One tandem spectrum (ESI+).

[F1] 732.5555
Large (above 33% of base peak): 184.0515, 563.5023 [C36H67O4+ (C4H12NO4P lost)], 591.5330 [C38H71O4+ (C2H8NO4P lost)], 592.5381 | Medium (8-33%): 95.0509, 194.9831, 253.2392, 299.2455, 339.2826, 564.5066, 589.5176 [C38H69O4+ (C2H10NO4P lost)], 590.5186 | Small (below 8%): 265.2359, 308.2807
Result: PE 35:1, C40H78NO8P, [M+H]+; phosphatidylethanolamine by its class-specific fragments. Eluted at 6.5 min.

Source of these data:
Sample origin: Staphylococcus sp.
MS platform: impact HD
Study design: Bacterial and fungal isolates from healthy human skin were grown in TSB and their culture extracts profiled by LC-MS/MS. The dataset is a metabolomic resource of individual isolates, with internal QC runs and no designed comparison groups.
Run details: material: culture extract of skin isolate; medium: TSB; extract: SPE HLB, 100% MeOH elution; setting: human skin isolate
Project: Human Skin Microbiome Isolates
Accession: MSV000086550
